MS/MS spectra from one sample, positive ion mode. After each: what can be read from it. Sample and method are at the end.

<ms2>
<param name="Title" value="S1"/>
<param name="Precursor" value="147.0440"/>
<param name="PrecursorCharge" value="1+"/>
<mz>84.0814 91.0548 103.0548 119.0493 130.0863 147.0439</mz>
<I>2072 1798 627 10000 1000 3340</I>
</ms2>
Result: The ion is best explained as C9H7O2+. Elutes at 2.7 min.
Peak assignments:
m/z 147.0439 C9H7O2+ precursor
m/z 119.0493 C8H7O+ (CO lost)
m/z 103.0548 C8H7+ (CO2 lost)
m/z 91.0548 C7H7+ (C2O2 lost)

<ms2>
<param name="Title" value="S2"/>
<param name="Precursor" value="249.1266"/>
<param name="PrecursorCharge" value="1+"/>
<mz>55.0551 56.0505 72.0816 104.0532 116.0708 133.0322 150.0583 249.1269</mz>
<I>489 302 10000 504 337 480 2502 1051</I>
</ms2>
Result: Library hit: CSCCC(NC(=O)C(N)C(C)C)C(=O)O; C10H20N2O3S; [M+H]+. Stereochemistry is not determined. Belongs to Organic acids and derivatives > Carboxylic acids and derivatives. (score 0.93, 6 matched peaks). Elutes at 4.3 min.
Peak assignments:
m/z 249.1269 C10H21N2O3S+ precursor
m/z 150.0583 C5H12NO2S+ (C5H9NO lost)
m/z 133.0322 C5H9O2S+
m/z 104.0532 C4H10NS+
m/z 72.0816 C4H10N+ valine immonium
m/z 56.0505 C3H6N+
m/z 55.0551 C4H7+

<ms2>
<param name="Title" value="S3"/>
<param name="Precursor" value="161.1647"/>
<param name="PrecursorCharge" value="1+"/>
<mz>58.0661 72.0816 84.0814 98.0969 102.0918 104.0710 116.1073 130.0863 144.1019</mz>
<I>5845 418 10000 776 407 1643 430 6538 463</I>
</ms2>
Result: C8H21N2O+; most likely C8H20N2O as [M+H]+. No structure assigned. (p = 0.96). Elutes at 1.6 min.
Peak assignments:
m/z 116.1073 C6H14NO+ (C2H7N lost)
m/z 102.0918 C5H12NO+ (C3H9N lost)
m/z 98.0969 C6H12N+ (C2H9NO lost)
m/z 84.0814 C5H10N+ (C3H11NO lost)
m/z 72.0816 C4H10N+ (C4H11NO lost)
m/z 58.0661 C3H8N+

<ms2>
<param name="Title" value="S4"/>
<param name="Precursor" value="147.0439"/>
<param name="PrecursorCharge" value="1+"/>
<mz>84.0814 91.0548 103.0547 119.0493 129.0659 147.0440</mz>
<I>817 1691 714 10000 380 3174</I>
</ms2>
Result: Ion formula C9H7O2+; adduct and structure open. May be an in-source fragment. (p = 1.00). Elutes at 2.3 min.
Peak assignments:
m/z 147.0440 C9H7O2+ precursor
m/z 119.0493 C8H7O+ (CO lost)
m/z 103.0547 C8H7+ (CO2 lost)
m/z 91.0548 C7H7+ (C2O2 lost)

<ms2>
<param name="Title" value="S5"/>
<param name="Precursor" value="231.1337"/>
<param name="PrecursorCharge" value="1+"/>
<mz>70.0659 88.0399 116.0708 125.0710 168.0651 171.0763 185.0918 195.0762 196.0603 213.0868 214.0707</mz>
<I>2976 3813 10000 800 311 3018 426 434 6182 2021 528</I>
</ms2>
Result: Ion formula C10H19N2O4+; adduct and structure open. Class: Carboxylic acids and derivatives. (p = 0.91). Elutes at 2.2 min.
Peak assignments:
m/z 185.0918 C8H13N2O3+ (C2H6O lost)
m/z 171.0763 C7H11N2O3+ (C3H8O lost)
m/z 125.0710 C6H9N2O+
m/z 116.0708 C5H10NO2+
m/z 88.0399 C3H6NO2+
m/z 70.0659 C4H8N+

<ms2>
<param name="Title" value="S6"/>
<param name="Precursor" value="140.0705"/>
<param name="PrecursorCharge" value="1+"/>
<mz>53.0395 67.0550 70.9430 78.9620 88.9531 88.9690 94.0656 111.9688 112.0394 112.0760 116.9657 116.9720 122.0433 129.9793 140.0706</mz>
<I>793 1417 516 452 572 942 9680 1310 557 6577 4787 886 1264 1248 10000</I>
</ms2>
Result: Ion formula C7H10NO2+; adduct and structure open. (p = 0.99). Elutes at 2.1 min.
Peak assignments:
m/z 140.0706 C7H10NO2+ precursor
m/z 112.0760 C6H10NO+ (CO lost)
m/z 112.0394 C5H6NO2+ (C2H4 lost)
m/z 94.0656 C6H8N+ (CH2O2 lost)
m/z 67.0550 C5H7+ (C2H3NO2 lost)
m/z 53.0395 C4H5+ (C3H5NO2 lost)

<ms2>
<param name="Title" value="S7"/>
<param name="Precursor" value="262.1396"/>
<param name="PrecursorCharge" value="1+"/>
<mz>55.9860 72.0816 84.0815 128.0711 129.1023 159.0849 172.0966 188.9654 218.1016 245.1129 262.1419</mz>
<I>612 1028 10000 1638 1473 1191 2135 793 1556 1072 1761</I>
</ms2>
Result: C10H20N3O5+; most likely C10H19N3O5 as [M+H]+. No structure assigned. Class: Carboxylic acids and derivatives. (p = 0.96). Elutes at 2.1 min.
Peak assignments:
m/z 262.1419 C10H20N3O5+ precursor
m/z 172.0966 C8H14NO3+ (C2H6N2O2 lost)
m/z 129.1023 C6H13N2O+
m/z 128.0711 C6H10NO2+
m/z 84.0815 C5H10N+
m/z 72.0816 C4H10N+
Possible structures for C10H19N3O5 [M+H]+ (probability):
H-Lys-Asp-OH, NCCCCC(N)C(=O)NC(CC(=O)O)C(=O)O, p=0.39
Alpha-Aspartyl-lysine, NCCCCC(NC(=O)C(N)CC(=O)O)C(=O)O, p=0.12
none of these, p=0.49

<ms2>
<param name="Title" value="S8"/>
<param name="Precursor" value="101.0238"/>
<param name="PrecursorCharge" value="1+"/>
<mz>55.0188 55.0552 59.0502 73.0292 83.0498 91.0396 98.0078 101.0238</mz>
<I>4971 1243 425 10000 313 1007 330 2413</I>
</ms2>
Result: Ion formula C4H5O3+; adduct and structure open. (p = 1.00). Elutes at 2.8 min.
Peak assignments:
m/z 101.0238 C4H5O3+ precursor
m/z 73.0292 C3H5O2+ (CO lost)
m/z 55.0188 C3H3O+ (CH2O2 lost)
Possible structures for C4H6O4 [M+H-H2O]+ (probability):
Succinic acid, O=C(O)CCC(=O)O, p=0.30
Methylmalonic acid, CC(C(=O)O)C(=O)O, p=0.06
none of these, p=0.64

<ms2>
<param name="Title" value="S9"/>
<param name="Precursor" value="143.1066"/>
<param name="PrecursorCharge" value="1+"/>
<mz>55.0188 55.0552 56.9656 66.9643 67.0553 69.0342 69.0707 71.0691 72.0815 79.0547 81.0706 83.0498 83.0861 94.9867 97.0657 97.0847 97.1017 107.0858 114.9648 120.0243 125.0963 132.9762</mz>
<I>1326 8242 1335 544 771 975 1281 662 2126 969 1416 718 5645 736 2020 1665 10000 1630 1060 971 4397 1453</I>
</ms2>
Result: C8H15O2+; most likely C8H14O2 as [M+H]+. No structure assigned. Class: Lactones. (p = 0.94). Elutes at 2.6 min.
Peak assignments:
m/z 125.0963 C8H13O+ (H2O lost)
m/z 107.0858 C8H11+ (2 H2O lost)
m/z 97.1017 C7H13+ (CH2O2 lost)
m/z 97.0657 C6H9O+ (C2H6O lost)
m/z 83.0861 C6H11+ (C2H4O2 lost)
m/z 83.0498 C5H7O+ (C3H8O lost)
m/z 81.0706 C6H9+ (C2H6O2 lost)
m/z 79.0547 C6H7+ (C2H8O2 lost)
m/z 69.0707 C5H9+ (C3H6O2 lost)
m/z 69.0342 C4H5O+ (C4H10O lost)
m/z 67.0553 C5H7+ (C3H8O2 lost)
m/z 55.0552 C4H7+ (C4H8O2 lost)
m/z 55.0188 C3H3O+ (C5H12O lost)
Possible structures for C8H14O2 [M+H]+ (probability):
CCCC1CCCC(=O)O1, p=0.35
gamma-Octanolactone, CCCCC1CCC(=O)O1, p=0.16
none of these, p=0.49

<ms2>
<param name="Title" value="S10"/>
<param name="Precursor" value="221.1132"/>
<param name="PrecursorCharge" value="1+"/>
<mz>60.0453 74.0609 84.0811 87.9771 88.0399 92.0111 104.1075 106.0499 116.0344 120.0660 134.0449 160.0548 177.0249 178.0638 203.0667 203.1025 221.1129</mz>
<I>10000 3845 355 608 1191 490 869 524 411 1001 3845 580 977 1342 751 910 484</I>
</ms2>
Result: C8H17N2O5+; most likely C8H16N2O5 as [M+H]+. No structure assigned. (p = 0.96). Elutes at 1.8 min.
Peak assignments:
m/z 221.1129 C8H17N2O5+ precursor
m/z 203.1025 C8H15N2O4+ (H2O lost)
m/z 134.0449 C4H8NO4+ (C4H9NO lost)
m/z 120.0660 C4H10NO3+
m/z 116.0344 C4H6NO3+
m/z 106.0499 C3H8NO3+
m/z 104.1075 C5H14NO+
m/z 88.0399 C3H6NO2+
m/z 74.0609 C3H8NO+
m/z 60.0453 C2H6NO+
Possible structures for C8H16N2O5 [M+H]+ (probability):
threonyl-threonine, CC(O)C(N)C(=O)NC(C(=O)O)C(C)O, p=0.31
none of these, p=0.69

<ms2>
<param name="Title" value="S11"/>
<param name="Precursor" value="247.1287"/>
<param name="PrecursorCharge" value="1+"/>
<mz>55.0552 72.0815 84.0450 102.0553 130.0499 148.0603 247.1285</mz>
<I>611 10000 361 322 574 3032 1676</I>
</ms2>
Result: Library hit: Val-Glu; C10H18N2O5; [M+H]+; CC(C)C(N)C(=O)NC(CCC(=O)O)C(=O)O. No standard was run, so an isomer is possible. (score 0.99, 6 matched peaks). Elutes at 2.2 min.
Peak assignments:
m/z 247.1285 C10H19N2O5+ precursor
m/z 148.0603 C5H10NO4+ (C5H9NO lost)
m/z 130.0499 C5H8NO3+
m/z 102.0553 C4H8NO2+
m/z 84.0450 C4H6NO+
m/z 72.0815 C4H10N+ valine immonium
m/z 55.0552 C4H7+

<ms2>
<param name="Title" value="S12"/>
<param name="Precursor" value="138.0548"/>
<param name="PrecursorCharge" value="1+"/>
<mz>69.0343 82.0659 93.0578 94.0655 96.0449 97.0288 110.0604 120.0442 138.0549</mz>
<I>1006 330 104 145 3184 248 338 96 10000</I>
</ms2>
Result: Ion formula C7H8NO2+; adduct and structure open. (p = 1.00). Elutes at 1.9 min.
Peak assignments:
m/z 138.0549 C7H8NO2+ precursor
m/z 110.0604 C6H8NO+ (CO lost)
m/z 97.0288 C5H5O2+ (C2H3N lost)
m/z 96.0449 C5H6NO+ (C2H2O lost)
m/z 94.0655 C6H8N+ (CO2 lost)
m/z 82.0659 C5H8N+ (C2O2 lost)
m/z 69.0343 C4H5O+ (C3H3NO lost)

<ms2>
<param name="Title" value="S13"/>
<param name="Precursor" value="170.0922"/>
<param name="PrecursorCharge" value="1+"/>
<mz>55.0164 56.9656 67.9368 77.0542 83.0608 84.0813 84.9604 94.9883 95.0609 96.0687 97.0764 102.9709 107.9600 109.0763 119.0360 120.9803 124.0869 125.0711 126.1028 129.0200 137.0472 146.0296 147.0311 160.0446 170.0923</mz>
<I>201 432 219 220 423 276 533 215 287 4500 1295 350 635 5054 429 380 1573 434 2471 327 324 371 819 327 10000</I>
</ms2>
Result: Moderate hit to 3-methylhistidine, Cn1cncc1CC(N)C(=O)O; C7H11N3O2 as [M+H]+. The formula is firmer than the structure. Ambiguous: 1-Methyl-L-histidine (Cn1cnc(CC(N)C(=O)O)c1) fits too. Belongs to Organic acids and derivatives > Carboxylic acids and derivatives. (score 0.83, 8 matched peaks). Elutes at 1.6 min.
Peak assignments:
m/z 170.0923 C7H12N3O2+ precursor
m/z 126.1028 C6H12N3+ (CO2 lost)
m/z 125.0711 C6H9N2O+ (CH3NO lost)
m/z 124.0869 C6H10N3+ (CH2O2 lost)
m/z 109.0763 C6H9N2+ (CH3NO2 lost)
m/z 97.0764 C5H9N2+ (C2H3NO2 lost)
m/z 95.0609 C5H7N2+ (C2H5NO2 lost)
m/z 83.0608 C4H7N2+ (C3H5NO2 lost)

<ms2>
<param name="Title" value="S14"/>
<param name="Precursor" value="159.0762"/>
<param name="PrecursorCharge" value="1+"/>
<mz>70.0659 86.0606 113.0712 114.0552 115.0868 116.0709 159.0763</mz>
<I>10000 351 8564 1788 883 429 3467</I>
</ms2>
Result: Ion formula C6H11N2O3+; adduct and structure open. Class: Carboxylic acids and derivatives. (p = 1.00). Elutes at 1.8 min.
Peak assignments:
m/z 159.0763 C6H11N2O3+ precursor
m/z 116.0709 C5H10NO2+ (HNCO lost)
m/z 115.0868 C5H11N2O+ (CO2 lost)
m/z 114.0552 C5H8NO2+ (CH3NO lost)
m/z 113.0712 C5H9N2O+ (CH2O2 lost)
m/z 70.0659 C4H8N+ (C2H3NO3 lost)

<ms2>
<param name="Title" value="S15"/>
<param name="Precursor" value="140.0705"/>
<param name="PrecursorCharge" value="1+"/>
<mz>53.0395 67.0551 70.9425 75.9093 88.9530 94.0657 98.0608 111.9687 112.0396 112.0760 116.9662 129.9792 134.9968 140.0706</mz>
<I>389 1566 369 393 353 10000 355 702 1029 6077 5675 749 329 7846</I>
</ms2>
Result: Ion formula C7H10NO2+; adduct and structure open. (p = 0.99). Elutes at 2.6 min.
Peak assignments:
m/z 140.0706 C7H10NO2+ precursor
m/z 112.0760 C6H10NO+ (CO lost)
m/z 112.0396 C5H6NO2+ (C2H4 lost)
m/z 94.0657 C6H8N+ (CH2O2 lost)
m/z 67.0551 C5H7+ (C2H3NO2 lost)

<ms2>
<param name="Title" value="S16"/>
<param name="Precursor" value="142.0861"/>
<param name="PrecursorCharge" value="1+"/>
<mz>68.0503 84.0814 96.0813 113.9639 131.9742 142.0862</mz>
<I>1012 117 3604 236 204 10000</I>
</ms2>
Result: Ion formula C7H12NO2+; adduct and structure open. Class: Carboxylic acids and derivatives. (p = 1.00). Elutes at 2.2 min.
Peak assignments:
m/z 142.0862 C7H12NO2+ precursor
m/z 96.0813 C6H10N+ (CH2O2 lost)
m/z 68.0503 C4H6N+ (C3H6O2 lost)

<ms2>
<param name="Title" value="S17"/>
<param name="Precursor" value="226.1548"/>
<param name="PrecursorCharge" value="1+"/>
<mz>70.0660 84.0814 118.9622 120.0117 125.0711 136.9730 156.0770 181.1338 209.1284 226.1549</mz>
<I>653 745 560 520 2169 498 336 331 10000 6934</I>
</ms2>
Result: C11H20N3O2+; most likely C11H19N3O2 as [M+H]+. No structure assigned. Class: Carboxylic acids and derivatives. (p = 0.96). Elutes at 2.7 min.
Peak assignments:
m/z 226.1549 C11H20N3O2+ precursor
m/z 209.1284 C11H17N2O2+ (NH3 lost)
m/z 125.0711 C6H9N2O+
m/z 84.0814 C5H10N+
m/z 70.0660 C4H8N+
Possible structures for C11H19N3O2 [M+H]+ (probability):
NCCCCC1NC(=O)C2CCCN2C1=O, p=0.40
none of these, p=0.60

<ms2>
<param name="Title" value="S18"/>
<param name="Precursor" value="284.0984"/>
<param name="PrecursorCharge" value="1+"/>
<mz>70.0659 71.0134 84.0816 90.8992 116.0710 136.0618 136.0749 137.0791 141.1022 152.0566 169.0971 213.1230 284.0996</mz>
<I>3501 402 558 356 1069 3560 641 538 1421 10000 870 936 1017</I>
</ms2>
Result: C10H14N5O5+; most likely C10H13N5O5 as [M+H]+. No structure assigned. (p = 0.91). Elutes at 2.3 min.
Peak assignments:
m/z 284.0996 C10H14N5O5+ precursor
m/z 169.0971 C8H13N2O2+
m/z 152.0566 C5H6N5O+
m/z 141.1022 C7H13N2O+
m/z 116.0710 C5H10NO2+
m/z 84.0816 C5H10N+
m/z 71.0134 C3H3O2+
m/z 70.0659 C4H8N+
Possible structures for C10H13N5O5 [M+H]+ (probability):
Guanosine, Nc1nc2c(ncn2C2OC(CO)C(O)C2O)c(=O)[nH]1, p=0.17
Crotonoside, Nc1nc(O)nc2c1ncn2C1OC(CO)C(O)C1O, p=0.04
none of these, p=0.79

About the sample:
Acquired on: Q Exactive
Material: sewage sludge
Method: iterative inclusion list acquisition
Project: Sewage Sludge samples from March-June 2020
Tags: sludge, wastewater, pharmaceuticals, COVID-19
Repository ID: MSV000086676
